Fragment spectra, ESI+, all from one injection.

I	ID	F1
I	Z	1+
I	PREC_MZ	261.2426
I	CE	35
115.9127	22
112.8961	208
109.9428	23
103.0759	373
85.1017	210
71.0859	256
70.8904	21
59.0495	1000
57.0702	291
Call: Ion C15H33O3+, likely [M+H]+ of C15H32O3; structure open. Class: Organooxygen compounds. Observed at 19.4 min.
Chance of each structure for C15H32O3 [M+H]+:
  45% 1-[2-(2-methoxyethoxy)ethoxy]decane, CCCCCCCCCCOCCOCCOC
  55% something else
Peak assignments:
  57.0702 C4H9+
  59.0495 C3H7O+
  71.0859 C5H11+
  85.1017 C6H13+
  103.0759 C5H11O2+

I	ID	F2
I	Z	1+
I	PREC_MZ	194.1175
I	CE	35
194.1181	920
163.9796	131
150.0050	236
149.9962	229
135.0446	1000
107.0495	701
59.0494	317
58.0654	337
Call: Ion formula C11H16NO2+; adduct and structure open. Observed at 19.3 min.
Chance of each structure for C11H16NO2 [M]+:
  33% (4-carboxyphenyl)methyl-trimethylazanium, C[N+](C)(C)Cc1ccc(C(=O)O)cc1
  67% something else
Peak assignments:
  58.0654 C3H8N+
  59.0494 C3H7O+
  107.0495 C7H7O+ loss of C4H9NO
  135.0446 C8H7O2+ loss of C3H9N
  194.1181 C11H16NO2+ precursor

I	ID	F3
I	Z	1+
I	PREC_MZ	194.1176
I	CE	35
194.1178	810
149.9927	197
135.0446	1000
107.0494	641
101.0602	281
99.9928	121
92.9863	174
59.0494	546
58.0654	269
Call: Ion formula C11H16NO2+; adduct and structure open. Observed at 19.2 min.
Chance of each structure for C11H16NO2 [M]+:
  33% (4-carboxyphenyl)methyl-trimethylazanium, C[N+](C)(C)Cc1ccc(C(=O)O)cc1
  67% something else
Peak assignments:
  58.0654 C3H8N+
  59.0494 C3H7O+
  101.0602 C5H9O2+ loss of C6H7N
  107.0494 C7H7O+ loss of C4H9NO
  135.0446 C8H7O2+ loss of C3H9N
  194.1178 C11H16NO2+ precursor

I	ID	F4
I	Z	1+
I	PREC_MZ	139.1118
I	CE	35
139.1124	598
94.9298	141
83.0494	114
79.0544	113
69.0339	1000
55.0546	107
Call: Ion formula C9H15O+; adduct and structure open. Observed at 19.3 min.
Peak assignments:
  55.0546 C4H7+ loss of C5H8O
  69.0339 C4H5O+ loss of C5H10
  79.0544 C6H7+ loss of C3H8O
  83.0494 C5H7O+ loss of C4H8
  139.1124 C9H15O+ precursor

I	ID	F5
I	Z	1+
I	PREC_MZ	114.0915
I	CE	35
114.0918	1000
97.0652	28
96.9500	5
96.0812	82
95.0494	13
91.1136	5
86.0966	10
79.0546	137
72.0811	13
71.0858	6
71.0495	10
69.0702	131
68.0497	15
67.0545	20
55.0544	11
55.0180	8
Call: Ion formula C6H12NO+; adduct and structure open. Observed at 19.2 min.
Peak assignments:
  55.0180 C3H3O+ loss of C3H9N
  55.0544 C4H7+ loss of C2H5NO
  67.0545 C5H7+ loss of CH5NO
  68.0497 C4H6N+ loss of C2H6O
  69.0702 C5H9+ loss of CH3NO
  71.0495 C4H7O+ loss of C2H5N
  71.0858 C5H11+ loss of HNCO
  72.0811 C4H10N+ loss of C2H2O
  79.0546 C6H7+ loss of H2O + NH3
  86.0966 C5H12N+ loss of CO
  96.0812 C6H10N+ loss of H2O
  97.0652 C6H9O+ loss of NH3
  114.0918 C6H12NO+ precursor

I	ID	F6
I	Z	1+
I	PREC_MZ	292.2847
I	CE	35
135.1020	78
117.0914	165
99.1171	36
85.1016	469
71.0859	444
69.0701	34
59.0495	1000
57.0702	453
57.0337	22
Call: Ion C16H38NO3+, likely [M+NH4]+ of C16H34O3; structure open. Observed at 19.2 min.
Peak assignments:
  57.0702 C4H9+
  59.0495 C3H7O+
  71.0859 C5H11+
  85.1016 C6H13+
  117.0914 C6H13O2+
  135.1020 C6H15O3+

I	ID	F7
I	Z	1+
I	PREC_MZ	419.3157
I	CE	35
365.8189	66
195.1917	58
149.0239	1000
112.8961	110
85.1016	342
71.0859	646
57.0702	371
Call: Precursor ion composition C26H43O4+; no structure assigned. Observed at 19.3 min.
Peak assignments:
  57.0702 C4H9+
  71.0859 C5H11+
  85.1016 C6H13+
  149.0239 C8H5O3+

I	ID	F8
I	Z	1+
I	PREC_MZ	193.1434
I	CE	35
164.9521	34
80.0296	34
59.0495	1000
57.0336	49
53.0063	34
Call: Ion formula C9H21O4+; adduct and structure open. Observed at 19.3 min.
Chance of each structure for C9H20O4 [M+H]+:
  30% 2-[2-(2-hydroxypropoxy)propoxy]propan-1-ol, CC(O)COC(C)COC(C)CO
  11% 3-[3-(3-hydroxypropoxy)propoxy]propan-1-ol, OCCCOCCCOCCCO
  3% CC(CO)OCCCOCCCO (in silico)
  56% something else
Peak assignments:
  57.0336 C3H5O+
  59.0495 C3H7O+

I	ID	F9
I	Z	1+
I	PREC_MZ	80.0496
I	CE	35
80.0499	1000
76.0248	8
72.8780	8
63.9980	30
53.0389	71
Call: Ion formula C5H6N+; adduct and structure open. Observed at 19.3 min.
Peak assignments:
  53.0389 C4H5+ loss of HCN
  80.0499 C5H6N+ precursor

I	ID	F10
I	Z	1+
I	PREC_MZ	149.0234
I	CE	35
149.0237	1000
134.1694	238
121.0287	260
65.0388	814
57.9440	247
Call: Ion formula C8H5O3+; adduct and structure open. Possibly formed in the source. Observed at 19.2 min.
Peak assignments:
  65.0388 C5H5+ loss of C3O3
  121.0287 C7H5O2+ loss of CO
  149.0237 C8H5O3+ precursor

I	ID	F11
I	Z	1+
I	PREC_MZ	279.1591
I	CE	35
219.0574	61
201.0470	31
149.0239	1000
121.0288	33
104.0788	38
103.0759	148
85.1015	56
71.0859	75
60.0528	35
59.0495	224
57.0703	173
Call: C16H23O4+ fits the precursor and fragments; [M+H]+ of C16H22O4. Structure not assigned. Observed at 19.2 min.
Peak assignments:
  57.0703 C4H9+
  59.0495 C3H7O+
  71.0859 C5H11+
  85.1015 C6H13+
  103.0759 C5H11O2+
  149.0239 C8H5O3+

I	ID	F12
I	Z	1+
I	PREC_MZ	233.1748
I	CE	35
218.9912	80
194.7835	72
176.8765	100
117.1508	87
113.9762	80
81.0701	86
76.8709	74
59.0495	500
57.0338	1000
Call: Ion formula C12H25O4+; adduct and structure open. Observed at 19.3 min.
Chance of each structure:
  5% C=CCOCC(C)OCC(C)OCC(C)O as [M+H]+
  5% Tetrapropylene glycol, CC(O)COC(C)COC(C)COC(C)CO as [M+H-H2O]+
  90% something else
Peak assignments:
  57.0338 C3H5O+
  59.0495 C3H7O+
  81.0701 C6H9+

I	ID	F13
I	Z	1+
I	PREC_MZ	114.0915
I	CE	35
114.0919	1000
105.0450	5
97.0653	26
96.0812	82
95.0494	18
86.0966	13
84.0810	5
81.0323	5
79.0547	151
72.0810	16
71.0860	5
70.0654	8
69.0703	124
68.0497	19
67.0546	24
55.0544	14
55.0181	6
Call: Ion formula C6H12NO+; adduct and structure open. Observed at 19.3 min.
Peak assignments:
  55.0544 C4H7+ loss of C2H5NO
  67.0546 C5H7+ loss of CH5NO
  68.0497 C4H6N+ loss of C2H6O
  69.0703 C5H9+ loss of CH3NO
  70.0654 C4H8N+ loss of C2H4O
  72.0810 C4H10N+ loss of C2H2O
  79.0547 C6H7+ loss of H2O + NH3
  86.0966 C5H12N+ loss of CO
  96.0812 C6H10N+ loss of H2O
  97.0653 C6H9O+ loss of NH3
  114.0919 C6H12NO+ precursor

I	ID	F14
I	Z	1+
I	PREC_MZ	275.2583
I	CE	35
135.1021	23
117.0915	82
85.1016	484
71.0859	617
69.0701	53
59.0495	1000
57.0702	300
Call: Ion C16H35O3+, likely [M+H]+ of C16H34O3; structure open. Observed at 19.3 min.
Chance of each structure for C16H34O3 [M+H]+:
  11% 1-(1-decoxypropan-2-yloxy)propan-2-ol, CCCCCCCCCCOCC(C)OCC(C)O
  8% CC(C)CCCC(C)CCOCC(C)OCC(C)O (in silico)
  81% something else
Peak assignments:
  57.0702 C4H9+
  59.0495 C3H7O+
  69.0701 C5H9+
  71.0859 C5H11+
  85.1016 C6H13+
  117.0915 C6H13O2+

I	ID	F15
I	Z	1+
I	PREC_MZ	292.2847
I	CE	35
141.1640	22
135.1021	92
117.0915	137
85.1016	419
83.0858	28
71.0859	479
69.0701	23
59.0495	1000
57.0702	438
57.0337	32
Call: Ion C16H38NO3+, likely [M+NH4]+ of C16H34O3; structure open. Observed at 19.3 min.
Peak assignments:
  57.0702 C4H9+
  59.0495 C3H7O+
  71.0859 C5H11+
  85.1016 C6H13+
  117.0915 C6H13O2+
  135.1021 C6H15O3+

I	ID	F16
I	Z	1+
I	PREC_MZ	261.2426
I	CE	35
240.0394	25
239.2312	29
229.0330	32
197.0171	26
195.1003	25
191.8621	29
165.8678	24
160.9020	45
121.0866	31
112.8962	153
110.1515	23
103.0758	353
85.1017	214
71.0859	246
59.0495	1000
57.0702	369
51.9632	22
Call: Ion C15H33O3+, likely [M+H]+ of C15H32O3; structure open. Class: Organooxygen compounds. Observed at 19.3 min.
Chance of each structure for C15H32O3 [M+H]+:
  45% 1-[2-(2-methoxyethoxy)ethoxy]decane, CCCCCCCCCCOCCOCCOC
  55% something else
Peak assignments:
  57.0702 C4H9+
  59.0495 C3H7O+
  71.0859 C5H11+
  85.1017 C6H13+
  103.0758 C5H11O2+

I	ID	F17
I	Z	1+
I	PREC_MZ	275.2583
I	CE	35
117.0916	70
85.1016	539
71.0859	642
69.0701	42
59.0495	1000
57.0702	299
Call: Ion C16H35O3+, likely [M+H]+ of C16H34O3; structure open. Observed at 19.4 min.
Chance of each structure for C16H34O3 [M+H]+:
  11% 1-(1-decoxypropan-2-yloxy)propan-2-ol, CCCCCCCCCCOCC(C)OCC(C)O
  8% CC(C)CCCC(C)CCOCC(C)OCC(C)O (in silico)
  81% something else
Peak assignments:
  57.0702 C4H9+
  59.0495 C3H7O+
  69.0701 C5H9+
  71.0859 C5H11+
  85.1016 C6H13+
  117.0916 C6H13O2+

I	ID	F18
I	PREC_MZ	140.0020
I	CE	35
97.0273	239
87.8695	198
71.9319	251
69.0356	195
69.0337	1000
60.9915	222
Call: Not annotated. Observed at 19.3 min.

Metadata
Species: Vibrio cholerae
MS platform: Thermo Fusion Orbitrap
Material: bacterial cells
Method: hilic pos
Strain: N16961 background
Data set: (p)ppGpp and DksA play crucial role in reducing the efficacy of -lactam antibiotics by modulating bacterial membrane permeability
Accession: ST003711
